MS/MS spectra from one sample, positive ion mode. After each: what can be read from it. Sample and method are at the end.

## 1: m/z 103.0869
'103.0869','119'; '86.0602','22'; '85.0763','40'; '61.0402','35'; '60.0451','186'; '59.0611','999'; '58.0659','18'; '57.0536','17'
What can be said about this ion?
C4H11N2O+; most likely C4H10N2O as [M+H]+. No structure assigned. (p = 0.92). It comes off at 580 s.
Peaks: 103.0869 = C4H11N2O+ precursor; 85.0763 = C4H9N2+ (loss of H2O); 60.0451 = C2H6NO+ (loss of C2H5N); 59.0611 = C2H7N2+ (loss of C2H4O)
Structure candidates for C4H10N2O [M+H]+, most likely first: 2,5-dimethyl-1,3,4-oxadiazolidine, CC1NNC(C)O1 (0.09); 3,5-dimethyl-1,2,4-oxadiazolidine, CC1NOC(C)N1 (0.03); other (0.88)

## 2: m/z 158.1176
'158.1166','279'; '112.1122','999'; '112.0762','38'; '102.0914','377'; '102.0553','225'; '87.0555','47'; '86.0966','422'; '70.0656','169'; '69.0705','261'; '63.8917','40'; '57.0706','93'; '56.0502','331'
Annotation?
C8H16NO2+; most likely C8H15NO2 as [M+H]+. No structure assigned. (p = 0.86). It comes off at 535 s.
Peaks: 158.1166 = C8H16NO2+ precursor; 112.1122 = C7H14N+ (loss of CH2O2); 102.0914 = C5H12NO+ (loss of C3H4O); 102.0553 = C4H8NO2+ (loss of C4H8); 86.0966 = C5H12N+ (loss of C3H4O2); 70.0656 = C4H8N+ (loss of C4H8O2); 69.0705 = C5H9+ (loss of C3H7NO2); 57.0706 = C4H9+; 56.0502 = C3H6N+
Structure candidates for C8H15NO2 [M+H]+, most likely first: 2-(ethenylamino)-4-methylpentanoic acid, C=CNC(CC(C)C)C(=O)O (0.13); 2-methyl-4-(2-methylpropyl)-1,3-oxazolidin-5-one, CC(C)CC1NC(C)OC1=O (0.04); other (0.83)

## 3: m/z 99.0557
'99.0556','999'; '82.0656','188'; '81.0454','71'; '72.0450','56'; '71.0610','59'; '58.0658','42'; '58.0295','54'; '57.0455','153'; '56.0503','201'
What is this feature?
C4H7N2O+; most likely C4H6N2O as [M+H]+. No structure assigned. (p = 0.91). It comes off at 544 s.
Peaks: 99.0556 = C4H7N2O+ precursor; 81.0454 = C4H5N2+ (loss of H2O); 72.0450 = C3H6NO+ (loss of HCN); 71.0610 = C3H7N2+ (loss of CO); 58.0295 = C2H4NO+ (loss of C2H3N); 57.0455 = C2H5N2+ (loss of C2H2O); 56.0503 = C3H6N+ (loss of HNCO)

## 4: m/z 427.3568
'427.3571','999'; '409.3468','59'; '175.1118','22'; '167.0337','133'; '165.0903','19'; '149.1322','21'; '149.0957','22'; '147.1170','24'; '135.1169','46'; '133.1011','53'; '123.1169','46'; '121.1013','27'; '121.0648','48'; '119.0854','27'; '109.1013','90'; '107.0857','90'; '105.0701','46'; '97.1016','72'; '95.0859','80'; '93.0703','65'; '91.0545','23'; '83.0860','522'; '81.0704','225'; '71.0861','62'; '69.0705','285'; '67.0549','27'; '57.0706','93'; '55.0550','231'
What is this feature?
C29H47O2+; most likely C29H46O2 as [M+H]+. No structure assigned. Likely class: Steroids and steroid derivatives. (p = 0.93). It comes off at 552 s.
Peaks: 427.3571 = C29H47O2+ precursor; 409.3468 = C29H45O+ (loss of H2O); 175.1118 = C12H15O+; 149.1322 = C11H17+; 149.0957 = C10H13O+; 147.1170 = C11H15+; 135.1169 = C10H15+; 133.1011 = C10H13+; 123.1169 = C9H15+; 121.1013 = C9H13+; 121.0648 = C8H9O+; 119.0854 = C9H11+; 109.1013 = C8H13+; 107.0857 = C8H11+; 105.0701 = C8H9+; 97.1016 = C7H13+; 95.0859 = C7H11+; 93.0703 = C7H9+; 91.0545 = C7H7+; 83.0860 = C6H11+; 81.0704 = C6H9+; 71.0861 = C5H11+; 69.0705 = C5H9+; 67.0549 = C5H7+; 57.0706 = C4H9+; 55.0550 = C4H7+
Structure candidates for C29H46O2 [M+H]+, most likely first: 6-Hydroxystigmasta-4,22-dien-3-one, CCC(C=CC(C)C1CCC2C3CC(O)C4=CC(=O)CCC4(C)C3CCC12C)C(C)C (0.10); 7-Oxostigmasterol, CCC(C=CC(C)C1CCC2C3C(=O)C=C4CC(O)CCC4(C)C3CCC12C)C(C)C (0.10); CCC(C=CC(C)C1CCC2C3CC(=O)C4CC5OC5CC4(C)C3CCC12C)C(C)C (0.07); CCC(C=CC(C)C1CCC2C3CC=C4CC(O)CC(=O)C4(C)C3CCC12C)C(C)C (0.04); other (0.69)

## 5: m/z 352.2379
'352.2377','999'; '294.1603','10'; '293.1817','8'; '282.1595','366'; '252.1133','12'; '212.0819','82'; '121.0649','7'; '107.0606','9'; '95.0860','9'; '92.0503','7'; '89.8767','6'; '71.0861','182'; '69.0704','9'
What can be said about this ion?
[M+H]+ of C22H29N3O; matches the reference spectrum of CCC(C)(C)c1cc(-n2nc3ccccc3n2)c(O)c(C(C)(C)CC)c1. Class: Organoheterocyclic compounds / Azoles. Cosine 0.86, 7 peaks. It comes off at 574 s.
Peaks: 352.2377 = C22H30N3O+ precursor; 282.1595 = C17H20N3O+ (loss of C5H10); 252.1133 = C15H14N3O+; 212.0819 = C12H10N3O+; 121.0649 = C8H9O+; 107.0606 = C6H7N2+; 92.0503 = C6H6N+; 71.0861 = C5H11+

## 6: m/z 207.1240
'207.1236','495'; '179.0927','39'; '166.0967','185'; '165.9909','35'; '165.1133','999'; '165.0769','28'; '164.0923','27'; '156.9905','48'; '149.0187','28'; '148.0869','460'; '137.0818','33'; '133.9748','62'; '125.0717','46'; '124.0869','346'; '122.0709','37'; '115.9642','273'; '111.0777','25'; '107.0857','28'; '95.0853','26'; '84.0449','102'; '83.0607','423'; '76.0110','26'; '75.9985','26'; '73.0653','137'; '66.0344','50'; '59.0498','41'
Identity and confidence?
Composition C10H15N4O+; not identified further. (p = 0.95). It comes off at 580 s.
Peaks: 207.1236 = C10H15N4O+ precursor; 166.0967 = C8H12N3O+ (loss of C2H3N); 165.1133 = C8H13N4+ (loss of C2H2O); 148.0869 = C8H10N3+ (loss of C2H5NO); 125.0717 = C6H9N2O+ (loss of C4H6N2); 124.0869 = C6H10N3+ (loss of C4H5NO); 84.0449 = C4H6NO+; 83.0607 = C4H7N2+; 73.0653 = C4H9O+; 66.0344 = C4H4N+; 59.0498 = C3H7O+

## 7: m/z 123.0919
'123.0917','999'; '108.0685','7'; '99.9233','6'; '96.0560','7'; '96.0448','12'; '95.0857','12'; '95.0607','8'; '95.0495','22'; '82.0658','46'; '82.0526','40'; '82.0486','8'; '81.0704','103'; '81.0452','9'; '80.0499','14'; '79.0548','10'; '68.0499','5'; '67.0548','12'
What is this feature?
Composition C7H11N2+; not identified further. (p = 0.96). It comes off at 555 s.
Peaks: 123.0917 = C7H11N2+ precursor; 95.0607 = C5H7N2+ (loss of C2H4); 82.0658 = C5H8N+ (loss of C2H3N); 81.0704 = C6H9+ (loss of CH2N2); 81.0452 = C4H5N2+ (loss of C3H6); 80.0499 = C5H6N+ (loss of C2H5N); 79.0548 = C6H7+ (loss of CH4N2); 68.0499 = C4H6N+ (loss of C3H5N); 67.0548 = C5H7+ (loss of C2H4N2)

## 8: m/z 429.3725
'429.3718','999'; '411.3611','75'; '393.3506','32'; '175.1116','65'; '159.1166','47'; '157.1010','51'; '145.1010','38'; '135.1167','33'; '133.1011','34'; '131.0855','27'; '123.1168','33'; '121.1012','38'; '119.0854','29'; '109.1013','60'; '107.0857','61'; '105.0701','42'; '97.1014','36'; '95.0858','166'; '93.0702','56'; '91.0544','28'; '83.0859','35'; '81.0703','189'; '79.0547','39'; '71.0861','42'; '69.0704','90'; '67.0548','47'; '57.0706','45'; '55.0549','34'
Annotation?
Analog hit: cholestan-6-oxo-3,5-diol (LMST01010126) | CC(C)CCCC(C)C1CCC2C3CC(=O)C4(O)CC(O)CCC4(C)C3CCC12C | [M+H-H2O]+ | delta +28.0313 | +C2H4. That gives C29H49O2+. The formula is firmer than the structure. It comes off at 563 s.
Peaks: 429.3718 = C29H49O2+ precursor; 411.3611 = C29H47O+ (loss of H2O); 393.3506 = C29H45+ (loss of 2 H2O); 175.1116 = C12H15O+; 159.1166 = C12H15+; 157.1010 = C12H13+; 145.1010 = C11H13+; 135.1167 = C10H15+; 133.1011 = C10H13+; 131.0855 = C10H11+; 123.1168 = C9H15+; 121.1012 = C9H13+; 119.0854 = C9H11+; 109.1013 = C8H13+; 107.0857 = C8H11+; 105.0701 = C8H9+; 97.1014 = C7H13+; 95.0858 = C7H11+; 93.0702 = C7H9+; 83.0859 = C6H11+; 81.0703 = C6H9+; 71.0861 = C5H11+; 69.0704 = C5H9+; 67.0548 = C5H7+; 57.0706 = C4H9+; 55.0549 = C4H7+

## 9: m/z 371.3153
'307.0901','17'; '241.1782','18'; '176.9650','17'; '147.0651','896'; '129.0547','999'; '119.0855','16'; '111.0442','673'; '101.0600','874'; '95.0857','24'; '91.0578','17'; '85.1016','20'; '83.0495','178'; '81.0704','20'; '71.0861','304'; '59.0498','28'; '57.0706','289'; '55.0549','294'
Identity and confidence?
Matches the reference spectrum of Di(2-ethylhexyl) adipate. Formula C22H42O4, ion [M+H]+, structure CCCCC(CC)COC(=O)CCCCC(=O)OCC(CC)CCCC. (Fatty Acyls). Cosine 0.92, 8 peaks. It comes off at 547 s.
Peaks: 147.0651 = C6H11O4+; 129.0547 = C6H9O3+; 111.0442 = C6H7O2+; 101.0600 = C5H9O2+; 83.0495 = C5H7O+; 71.0861 = C5H11+; 57.0706 = C4H9+; 55.0549 = C4H7+

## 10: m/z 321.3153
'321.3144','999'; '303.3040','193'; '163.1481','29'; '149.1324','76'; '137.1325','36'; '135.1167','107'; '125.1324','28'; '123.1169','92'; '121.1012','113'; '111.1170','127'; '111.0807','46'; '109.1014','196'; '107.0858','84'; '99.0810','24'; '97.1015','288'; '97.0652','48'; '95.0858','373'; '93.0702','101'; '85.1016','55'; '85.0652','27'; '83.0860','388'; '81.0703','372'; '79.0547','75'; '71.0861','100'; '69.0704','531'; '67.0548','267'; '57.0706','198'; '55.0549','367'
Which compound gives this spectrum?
Composition C22H41O+; not identified further. Likely class: Fatty Acyls. (p = 1.00). It comes off at 550 s.
Peaks: 321.3144 = C22H41O+ precursor; 303.3040 = C22H39+ (loss of H2O); 163.1481 = C12H19+; 149.1324 = C11H17+; 137.1325 = C10H17+; 135.1167 = C10H15+; 125.1324 = C9H17+; 123.1169 = C9H15+; 121.1012 = C9H13+; 111.1170 = C8H15+; 111.0807 = C7H11O+; 109.1014 = C8H13+; 107.0858 = C8H11+; 99.0810 = C6H11O+; 97.1015 = C7H13+; 97.0652 = C6H9O+; 95.0858 = C7H11+; 93.0702 = C7H9+; 85.1016 = C6H13+; 85.0652 = C5H9O+; 83.0860 = C6H11+; 81.0703 = C6H9+; 79.0547 = C6H7+; 71.0861 = C5H11+; 69.0704 = C5H9+; 67.0548 = C5H7+; 57.0706 = C4H9+; 55.0549 = C4H7+

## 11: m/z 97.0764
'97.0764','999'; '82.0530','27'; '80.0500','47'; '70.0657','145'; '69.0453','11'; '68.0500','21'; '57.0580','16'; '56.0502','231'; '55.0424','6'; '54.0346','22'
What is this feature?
Composition C5H9N2+; not identified further. (p = 1.00). It comes off at 576 s.
Peaks: 97.0764 = C5H9N2+ precursor; 80.0500 = C5H6N+ (loss of NH3); 70.0657 = C4H8N+ (loss of HCN); 69.0453 = C3H5N2+ (loss of C2H4); 68.0500 = C4H6N+ (loss of CH3N); 56.0502 = C3H6N+ (loss of C2H3N); 54.0346 = C3H4N+ (loss of C2H5N)

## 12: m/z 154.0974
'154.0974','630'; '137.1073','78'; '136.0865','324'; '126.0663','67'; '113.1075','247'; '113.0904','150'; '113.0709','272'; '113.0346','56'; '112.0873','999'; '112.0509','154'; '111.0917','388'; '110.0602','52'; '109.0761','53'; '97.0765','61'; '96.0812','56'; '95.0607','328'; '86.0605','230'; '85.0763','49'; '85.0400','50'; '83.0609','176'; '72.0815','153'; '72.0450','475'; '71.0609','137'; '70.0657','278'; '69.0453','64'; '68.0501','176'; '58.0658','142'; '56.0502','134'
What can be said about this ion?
C7H12N3O+; most likely C7H11N3O as [M+H]+. No structure assigned. (p = 0.88). It comes off at 580 s.
Peaks: 154.0974 = C7H12N3O+ precursor; 136.0865 = C7H10N3+ (loss of H2O); 126.0663 = C5H8N3O+ (loss of C2H4); 113.0709 = C5H9N2O+ (loss of C2H3N); 112.0873 = C5H10N3+ (loss of C2H2O); 112.0509 = C4H6N3O+ (loss of C3H6); 111.0917 = C6H11N2+ (loss of HNCO); 110.0602 = C6H8NO+ (loss of CH4N2); 109.0761 = C6H9N2+ (loss of CH3NO); 97.0765 = C5H9N2+ (loss of C2H3NO); 96.0812 = C6H10N+ (loss of CH2N2O); 95.0607 = C5H7N2+ (loss of C2H5NO); 86.0605 = C4H8NO+ (loss of C3H4N2); 85.0763 = C4H9N2+ (loss of C3H3NO); 85.0400 = C3H5N2O+ (loss of C4H7N); 83.0609 = C4H7N2+ (loss of C3H5NO); 72.0815 = C4H10N+ (loss of C3H2N2O); 72.0450 = C3H6NO+ (loss of C4H6N2); 71.0609 = C3H7N2+ (loss of C4H5NO); 70.0657 = C4H8N+ (loss of C3H4N2O); 69.0453 = C3H5N2+ (loss of C4H7NO); 68.0501 = C4H6N+ (loss of C3H6N2O); 58.0658 = C3H8N+ (loss of C4H4N2O); 56.0502 = C3H6N+ (loss of C4H6N2O)
Structure candidates for C7H11N3O [M+H]+, most likely first: N-Acetylhistamine, CC(=O)NCCc1c[nH]cn1 (0.37); other (0.63)

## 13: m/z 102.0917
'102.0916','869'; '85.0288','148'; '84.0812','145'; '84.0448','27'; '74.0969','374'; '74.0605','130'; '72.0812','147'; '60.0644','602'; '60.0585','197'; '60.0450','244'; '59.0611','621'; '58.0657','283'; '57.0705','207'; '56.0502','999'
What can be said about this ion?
Composition C5H12NO+; not identified further. (p = 0.99). It comes off at 584 s.
Peaks: 102.0916 = C5H12NO+ precursor; 84.0812 = C5H10N+ (loss of H2O); 74.0969 = C4H12N+ (loss of CO); 74.0605 = C3H8NO+ (loss of C2H4); 72.0812 = C4H10N+ (loss of CH2O); 60.0450 = C2H6NO+ (loss of C3H6); 58.0657 = C3H8N+ (loss of C2H4O); 57.0705 = C4H9+ (loss of CH3NO); 56.0502 = C3H6N+ (loss of C2H6O)

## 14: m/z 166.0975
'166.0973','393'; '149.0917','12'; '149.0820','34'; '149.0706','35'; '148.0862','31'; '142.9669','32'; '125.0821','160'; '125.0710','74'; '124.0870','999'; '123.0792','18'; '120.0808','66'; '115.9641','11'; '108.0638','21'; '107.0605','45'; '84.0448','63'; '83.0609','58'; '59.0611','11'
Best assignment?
C8H12N3O+; most likely C8H11N3O as [M+H]+. No structure assigned. (p = 0.88). It comes off at 539 s.
Peaks: 166.0973 = C8H12N3O+ precursor; 125.0710 = C6H9N2O+ (loss of C2H3N); 124.0870 = C6H10N3+ (loss of C2H2O); 107.0605 = C6H7N2+ (loss of C2H5NO); 84.0448 = C4H6NO+ (loss of C4H6N2); 83.0609 = C4H7N2+ (loss of C4H5NO)
Structure candidates for C8H11N3O [M+H]+, most likely first: N-(2,5-dimethylpyrimidin-4-yl)acetamide, CC(=O)Nc1nc(C)ncc1C (in silico) (0.09); CC(=O)Nc1cnc(C)nc1C (in silico) (0.04); CC(=O)Nc1nc(C)cnc1C (in silico) (0.04); other (0.83)

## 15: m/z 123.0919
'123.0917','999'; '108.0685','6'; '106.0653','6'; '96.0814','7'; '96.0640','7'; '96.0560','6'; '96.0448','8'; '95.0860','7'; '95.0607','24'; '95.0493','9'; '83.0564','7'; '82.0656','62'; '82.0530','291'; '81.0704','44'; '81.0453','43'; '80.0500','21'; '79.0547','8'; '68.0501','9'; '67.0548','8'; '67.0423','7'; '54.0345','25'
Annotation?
C7H11N2+; most likely C7H10N2 as [M+H]+. No structure assigned. (p = 0.95). It comes off at 583 s.
Peaks: 123.0917 = C7H11N2+ precursor; 95.0607 = C5H7N2+ (loss of C2H4); 82.0656 = C5H8N+ (loss of C2H3N); 81.0704 = C6H9+ (loss of CH2N2); 81.0453 = C4H5N2+ (loss of C3H6); 80.0500 = C5H6N+ (loss of C2H5N); 54.0345 = C3H4N+ (loss of C4H7N)

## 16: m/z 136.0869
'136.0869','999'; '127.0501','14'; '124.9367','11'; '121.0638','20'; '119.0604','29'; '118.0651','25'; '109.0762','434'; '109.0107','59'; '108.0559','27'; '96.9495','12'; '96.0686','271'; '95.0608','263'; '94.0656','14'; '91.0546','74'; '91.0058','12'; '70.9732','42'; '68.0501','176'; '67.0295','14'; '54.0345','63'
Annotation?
Composition C7H10N3+; not identified further. (p = 1.00). It comes off at 569 s.
Peaks: 136.0869 = C7H10N3+ precursor; 119.0604 = C7H7N2+ (loss of NH3); 109.0762 = C6H9N2+ (loss of HCN); 108.0559 = C5H6N3+ (loss of C2H4); 95.0608 = C5H7N2+ (loss of C2H3N); 68.0501 = C4H6N+ (loss of C3H4N2); 54.0345 = C3H4N+ (loss of C4H6N2)

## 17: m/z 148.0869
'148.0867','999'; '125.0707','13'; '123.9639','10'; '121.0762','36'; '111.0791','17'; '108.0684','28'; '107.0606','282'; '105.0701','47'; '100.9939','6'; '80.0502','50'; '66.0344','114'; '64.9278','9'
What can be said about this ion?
Composition C8H10N3+; not identified further. (p = 1.00). It comes off at 583 s.
Peaks: 148.0867 = C8H10N3+ precursor; 121.0762 = C7H9N2+ (loss of HCN); 107.0606 = C6H7N2+ (loss of C2H3N); 80.0502 = C5H6N+ (loss of C3H4N2); 66.0344 = C4H4N+ (loss of C4H6N2)

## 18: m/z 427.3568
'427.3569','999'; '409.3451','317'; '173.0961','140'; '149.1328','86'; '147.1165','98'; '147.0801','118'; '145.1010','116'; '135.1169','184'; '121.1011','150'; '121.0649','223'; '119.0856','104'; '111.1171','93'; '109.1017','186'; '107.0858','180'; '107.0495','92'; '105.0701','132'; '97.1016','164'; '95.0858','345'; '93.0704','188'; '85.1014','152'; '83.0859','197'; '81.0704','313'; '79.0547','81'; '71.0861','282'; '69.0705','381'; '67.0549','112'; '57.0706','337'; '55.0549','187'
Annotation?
Composition C29H47O2+; not identified further. (p = 1.00). It comes off at 581 s.
Peaks: 427.3569 = C29H47O2+ precursor; 173.0961 = C12H13O+; 149.1328 = C11H17+; 147.1165 = C11H15+; 147.0801 = C10H11O+; 145.1010 = C11H13+; 135.1169 = C10H15+; 121.1011 = C9H13+; 121.0649 = C8H9O+; 119.0856 = C9H11+; 111.1171 = C8H15+; 109.1017 = C8H13+; 107.0858 = C8H11+; 107.0495 = C7H7O+; 105.0701 = C8H9+; 97.1016 = C7H13+; 95.0858 = C7H11+; 93.0704 = C7H9+; 85.1014 = C6H13+; 83.0859 = C6H11+; 81.0704 = C6H9+; 79.0547 = C6H7+; 71.0861 = C5H11+; 69.0705 = C5H9+; 67.0549 = C5H7+; 57.0706 = C4H9+; 55.0549 = C4H7+

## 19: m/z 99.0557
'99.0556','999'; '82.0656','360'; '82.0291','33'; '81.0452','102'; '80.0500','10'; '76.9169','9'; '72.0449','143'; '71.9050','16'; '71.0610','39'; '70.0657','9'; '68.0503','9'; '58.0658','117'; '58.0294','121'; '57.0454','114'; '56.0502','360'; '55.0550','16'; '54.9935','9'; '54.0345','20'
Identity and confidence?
Composition C4H7N2O+; not identified further. (p = 1.00). It comes off at 566 s.
Peaks: 99.0556 = C4H7N2O+ precursor; 82.0291 = C4H4NO+ (loss of NH3); 81.0452 = C4H5N2+ (loss of H2O); 72.0449 = C3H6NO+ (loss of HCN); 71.0610 = C3H7N2+ (loss of CO); 58.0294 = C2H4NO+ (loss of C2H3N); 57.0454 = C2H5N2+ (loss of C2H2O); 56.0502 = C3H6N+ (loss of HNCO); 54.0345 = C3H4N+ (loss of CH3NO)

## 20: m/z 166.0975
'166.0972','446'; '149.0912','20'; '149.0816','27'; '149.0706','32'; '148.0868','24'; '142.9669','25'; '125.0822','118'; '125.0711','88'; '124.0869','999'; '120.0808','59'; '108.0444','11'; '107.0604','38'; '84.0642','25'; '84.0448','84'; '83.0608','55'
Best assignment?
C8H12N3O+; most likely C8H11N3O as [M+H]+. No structure assigned. (p = 0.87). It comes off at 564 s.
Peaks: 166.0972 = C8H12N3O+ precursor; 125.0711 = C6H9N2O+ (loss of C2H3N); 124.0869 = C6H10N3+ (loss of C2H2O); 84.0448 = C4H6NO+ (loss of C4H6N2); 83.0608 = C4H7N2+ (loss of C4H5NO)
Structure candidates for C8H11N3O [M+H]+, most likely first: N-(2,5-dimethylpyrimidin-4-yl)acetamide, CC(=O)Nc1nc(C)ncc1C (in silico) (0.09); CC(=O)Nc1cnc(C)nc1C (in silico) (0.04); CC(=O)Nc1nc(C)cnc1C (in silico) (0.04); other (0.83)

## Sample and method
Instrument: Q Exactive Plus
Preparation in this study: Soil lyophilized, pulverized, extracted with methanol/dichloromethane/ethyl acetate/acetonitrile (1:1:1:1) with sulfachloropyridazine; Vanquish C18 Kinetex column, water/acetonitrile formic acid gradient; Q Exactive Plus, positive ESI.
Setting: city: Ladera Ranch
State: CA
Method: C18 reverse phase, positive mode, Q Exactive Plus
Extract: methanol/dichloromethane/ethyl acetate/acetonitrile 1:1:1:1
Material: backyard soil
Title: Universtiy of Oklahoma USA soils 2019
